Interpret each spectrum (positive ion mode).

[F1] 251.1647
251.1617 ... 999 C15H23O3+ (precursor); 89.0592 ... 246; 195.1010 ... 230 C11H15O3+ (C4H8 lost); 219.1373 ... 205 C14H19O2+ (CH4O lost)
233.1527 ... 204 C15H21O2+ (H2O lost); 191.1062 ... 183 C12H15O2+ (C3H8O lost); 191.1421 ... 145 C13H19O+ (C2H4O2 lost); 177.1269 ... 130 C12H17O+ (C3H6O2 lost)
205.1580 ... 108 C14H21O+ (CH2O2 lost); 133.0855 ... 101; 219.1005 ... 100; 233.1161 ... 91
205.1213 ... 90 C13H17O2+ (C2H6O lost); 173.1319 ... 90 C13H17+ (C2H6O3 lost); 177.0901 ... 82 C11H13O2+ (C4H10O lost); 163.1109 ... 76 C11H15O+ (C4H8O2 lost)
121.1003 ... 76 C9H13+; 191.0693 ... 72; 149.0958 ... 68 C10H13O+; 109.1007 ... 66 C8H13+
219.0634 ... 65; 159.1161 ... 65 C12H15+ (C3H8O3 lost); 201.1264 ... 64 C14H17O+ (CH6O2 lost); 95.0848 ... 60 C7H11+
123.1161 ... 57 C9H15+; 233.1882 ... 57; 107.0848 ... 56 C8H11+; 223.1133 ... 53
Composition C15H23O3+; not identified further. Estimated probability 1.00. Observed at 15.0 min.

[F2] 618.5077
618.5054 ... 999 C36H69NNaO5+ (precursor); 362.2653 ... 246 C20H37NNaO3+; 363.2682 ... 38; 376.2813 ... 31 C21H39NNaO3+
333.2389 ... 14 C19H34NaO3+; 348.2509 ... 10; 584.9909 ... 5; 283.2632 ... 5
Ion C36H69NNaO5+, likely [M+Na]+ of C36H69NO5; structure open. Estimated probability 0.90. Observed at 12.7 min.
Chance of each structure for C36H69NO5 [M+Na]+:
  2-(3-hexadecanoyloxyoctadecanoylamino)acetic acid, CCCCCCCCCCCCCCCC(=O)OC(CCCCCCCCCCCCCCC)CC(=O)NCC(=O)O, p=19%
  something else, p=81%

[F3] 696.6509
311.2931 ... 999 C20H39O2+; 283.2623 ... 25
Composition C43H86NO5+; not identified further. Estimated probability 0.92. Observed at 11.3 min.
Chance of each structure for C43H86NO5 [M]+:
  2-hydroxyethyl-methyl-bis(2-octadecanoyloxyethyl)azanium, CCCCCCCCCCCCCCCCCC(=O)OCC[N+](C)(CCO)CCOC(=O)CCCCCCCCCCCCCCCCC, p=18%
  something else, p=82%

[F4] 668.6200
311.2939 ... 999 C20H39O2+; 283.2626 ... 804 C18H35O2+; 312.2972 ... 424; 284.2660 ... 159
313.3002 ... 57
Ion formula probably C41H82NO5+. Observed at 12.7 min.

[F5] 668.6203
311.2936 ... 999 C20H39O2+; 283.2624 ... 872 C18H35O2+; 312.2969 ... 313; 284.2657 ... 155
313.2998 ... 47; 668.6220 ... 22 C41H82NO5+ (precursor)
Ion formula probably C41H82NO5+. Observed at 12.9 min.

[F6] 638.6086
311.2929 ... 999 C20H39O2+; 283.2619 ... 986 C18H35O2+; 638.6043 ... 27 C40H80NO4+ (precursor); 354.3345 ... 24
Ion formula probably C40H80NO4+. Estimated probability 0.86. Observed at 11.2 min.

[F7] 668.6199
311.2938 ... 999 C20H39O2+; 283.2626 ... 616 C18H35O2+; 312.2971 ... 588; 313.3002 ... 116
284.2659 ... 106
Ion formula probably C41H82NO5+. Observed at 12.5 min.

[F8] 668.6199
311.2934 ... 999 C20H39O2+; 283.2622 ... 943 C18H35O2+; 312.2968 ... 264; 284.2655 ... 150
313.2997 ... 45; 668.6274 ... 23
Ion formula probably C41H82NO5+. Observed at 13.3 min.

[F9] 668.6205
311.2938 ... 999 C20H39O2+; 283.2626 ... 564 C18H35O2+; 312.2971 ... 441; 313.2999 ... 51
284.2661 ... 29
Ion formula probably C41H82NO5+. Observed at 13.6 min.

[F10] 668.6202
311.2936 ... 999 C20H39O2+; 283.2624 ... 703 C18H35O2+; 312.2969 ... 500; 284.2657 ... 163
313.2999 ... 61
Ion formula probably C41H82NO5+. Observed at 13.8 min.

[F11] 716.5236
575.5009 ... 999 C37H67O4+; 95.0850 ... 199 C7H11+; 237.2205 ... 154 C16H29O+; 265.2517 ... 140 C18H33O+
81.0694 ... 137 C6H9+; 121.1007 ... 133 C9H13+; 135.1163 ... 124 C10H15+; 109.1004 ... 122 C8H13+
83.0850 ... 108 C6H11+; 97.1006 ... 101 C7H13+; 123.1163 ... 88 C9H15+; 149.1319 ... 85 C11H17+
280.2625 ... 76 C18H34NO+; 311.2572 ... 63 C19H35O3+; 137.1319 ... 60 C10H17+; 339.2879 ... 59 C21H39O3+
69.0695 ... 58 C5H9+; 111.1164 ... 54 C8H15+; 67.0538 ... 52 C5H7+; 219.2093 ... 52 C16H27+
247.2414 ... 51 C18H31+; 63.9447 ... 49; 263.2355 ... 48 C18H31O+; 163.1472 ... 43 C12H19+
239.2364 ... 42 C16H31O+; 71.0851 ... 38; 85.1006 ... 35; 306.2773 ... 34
Lipid: PE 34:2 (C39H74NO8P, [M+H]+). Observed at 14.0 min.

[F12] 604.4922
604.4891 ... 999 C35H67NNaO5+ (precursor); 362.2655 ... 293 C20H37NNaO3+; 363.2687 ... 121; 348.2500 ... 62 C19H35NNaO3+
349.2539 ... 21; 364.2712 ... 17
Ion C35H67NNaO5+, likely [M+Na]+ of C35H67NO5; structure open. Estimated probability 0.97. Observed at 11.4 min.
Chance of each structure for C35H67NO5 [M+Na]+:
  2-(9-pentadecanoyloxyoctadecanoylamino)acetic acid, CCCCCCCCCCCCCCC(=O)OC(CCCCCCCCC)CCCCCCCC(=O)NCC(=O)O, p=18%
  CCCCCCCCCCCCCCCC(CC(=O)NCC(=O)O)OC(=O)CCCCCCCCCCCC(C)C (in silico), p=3%
  COC(=O)CNC(=O)CC(CCCCCCCCCCCC(C)C)OC(=O)CCCCCCCCCCCC(C)C (in silico), p=3%
  CC(C)CCCCCCCCCCCCC(CC(=O)NCC(=O)O)OC(=O)CCCCCCCCCCCC(C)C (in silico), p=3%
  something else, p=73%

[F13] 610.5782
283.2624 ... 999 C18H35O2+; 311.2935 ... 71 C20H39O2+; 255.2312 ... 66 C16H31O2+; 283.2184 ... 21
610.5748 ... 21 C38H76NO4+ (precursor)
Composition C38H76NO4+; not identified further. Estimated probability 0.97. Observed at 11.9 min.
Chance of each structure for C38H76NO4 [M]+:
  bis(2-hexadecanoyloxyethyl)-dimethylazanium, CCCCCCCCCCCCCCCC(=O)OCC[N+](C)(C)CCOC(=O)CCCCCCCCCCCCCCC, p=14%
  something else, p=86%

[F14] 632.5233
632.5198 ... 999 C37H71NNaO5+ (precursor); 362.2653 ... 267 C20H37NNaO3+; 363.2690 ... 57; 390.2967 ... 25 C22H41NNaO3+
376.2804 ... 21 C21H39NNaO3+; 391.3012 ... 6
Ion C37H71NNaO5+, likely [M+Na]+ of C37H71NO5; structure open. Estimated probability 0.91. Observed at 13.2 min.
Chance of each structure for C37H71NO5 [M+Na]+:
  2-(9-heptadecanoyloxyoctadecanoylamino)acetic acid, CCCCCCCCCCCCCCCCC(=O)OC(CCCCCCCCC)CCCCCCCC(=O)NCC(=O)O, p=46%
  CC(C)CCCCCCCCCCCCCC(=O)OC(CCCCCCCCCCCCC(C)C)CC(=O)NCC(=O)O (in silico), p=4%
  something else, p=50%

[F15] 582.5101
283.2621 ... 999 C18H35O2+; 255.2310 ... 923 C16H31O2+; 311.2939 ... 151 C20H39O2+; 227.1991 ... 124 C14H27O2+
90.0545 ... 83 C3H8NO2+; 340.2829 ... 42 C20H38NO3+; 431.4044 ... 23; 334.1393 ... 22
Composition C35H68NO5+; not identified further. Likely class: Carboxylic acids and derivatives. Estimated probability 1.00. Observed at 11.1 min.

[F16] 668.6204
311.2937 ... 999 C20H39O2+; 283.2625 ... 773 C18H35O2+; 312.2971 ... 424; 284.2658 ... 134
313.3003 ... 60
Ion formula probably C41H82NO5+. Observed at 13.8 min.

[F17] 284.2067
239.1485 ... 999 C10H23O6+ (C2H7N lost); 133.0856 ... 777 C6H13O3+; 89.0592 ... 578 C4H9O2+; 134.0886 ... 126
284.2026 ... 123 C12H30NO6+ (precursor); 177.1120 ... 112; 97.8573 ... 66; 182.8720 ... 65
252.1244 ... 63; 184.1328 ... 60 C10H18NO2+; 81.0071 ... 57; 149.1795 ... 57
221.1369 ... 57 C10H21O5+ (C2H9NO lost); 151.0955 ... 56 C6H15O4+; 88.0540 ... 48
Ion C12H30NO6+, likely [M+NH4]+ of C12H26O6; structure open. Estimated probability 0.90. Observed at 15.0 min.
Chance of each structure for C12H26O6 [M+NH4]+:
  3,6,9,12,15-Pentaoxaheptadecan-1-ol, CCOCCOCCOCCOCCOCCO, p=33%
  something else, p=67%

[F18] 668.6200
311.2935 ... 999 C20H39O2+; 283.2623 ... 966 C18H35O2+; 312.2968 ... 258; 284.2656 ... 160
313.2997 ... 51; 668.6214 ... 26 C41H82NO5+ (precursor)
Ion formula probably C41H82NO5+. Observed at 13.2 min.

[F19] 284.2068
239.1480 ... 999 C10H23O6+ (C2H7N lost); 133.0853 ... 784 C6H13O3+; 89.0590 ... 548 C4H9O2+; 177.1114 ... 124
134.0892 ... 122; 210.1117 ... 106; 151.0954 ... 102 C6H15O4+; 252.1223 ... 92
284.2032 ... 66 C12H30NO6+ (precursor); 108.8515 ... 61; 252.1585 ... 59; 91.9427 ... 59
195.1223 ... 58 C8H19O5+ (C4H11NO lost); 137.8970 ... 54
Ion C12H30NO6+, likely [M+NH4]+ of C12H26O6; structure open. Estimated probability 0.90. Observed at 14.6 min.
Chance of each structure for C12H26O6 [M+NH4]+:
  3,6,9,12,15-Pentaoxaheptadecan-1-ol, CCOCCOCCOCCOCCOCCO, p=33%
  something else, p=67%

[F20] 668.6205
311.2936 ... 999 C20H39O2+; 283.2624 ... 844 C18H35O2+; 312.2970 ... 474; 284.2657 ... 204
313.3000 ... 64
Ion formula probably C41H82NO5+. Observed at 13.5 min.

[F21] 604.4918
604.4889 ... 999 C35H67NNaO5+ (precursor); 362.2653 ... 290 C20H37NNaO3+; 363.2686 ... 103; 348.2493 ... 35 C19H35NNaO3+
325.2669 ... 11; 349.2518 ... 9; 475.3324 ... 8
Ion C35H67NNaO5+, likely [M+Na]+ of C35H67NO5; structure open. Estimated probability 0.98. Observed at 11.4 min.
Chance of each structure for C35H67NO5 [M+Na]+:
  2-(9-pentadecanoyloxyoctadecanoylamino)acetic acid, CCCCCCCCCCCCCCC(=O)OC(CCCCCCCCC)CCCCCCCC(=O)NCC(=O)O, p=18%
  CCCCCCCCCCCCCCCC(CC(=O)NCC(=O)O)OC(=O)CCCCCCCCCCCC(C)C (in silico), p=3%
  COC(=O)CNC(=O)CC(CCCCCCCCCCCC(C)C)OC(=O)CCCCCCCCCCCC(C)C (in silico), p=3%
  CC(C)CCCCCCCCCCCCC(CC(=O)NCC(=O)O)OC(=O)CCCCCCCCCCCC(C)C (in silico), p=3%
  something else, p=73%

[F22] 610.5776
283.2623 ... 999 C18H35O2+; 311.2937 ... 84 C20H39O2+; 255.2312 ... 71 C16H31O2+; 610.5756 ... 27 C38H76NO4+ (precursor)
Composition C38H76NO4+; not identified further. Estimated probability 0.97. Observed at 12.0 min.
Chance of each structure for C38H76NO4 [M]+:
  bis(2-hexadecanoyloxyethyl)-dimethylazanium, CCCCCCCCCCCCCCCC(=O)OCC[N+](C)(C)CCOC(=O)CCCCCCCCCCCCCCC, p=14%
  something else, p=86%

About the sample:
MS platform: LTQ Orbitrap Elite
Run details: run type: pooled QC
Title: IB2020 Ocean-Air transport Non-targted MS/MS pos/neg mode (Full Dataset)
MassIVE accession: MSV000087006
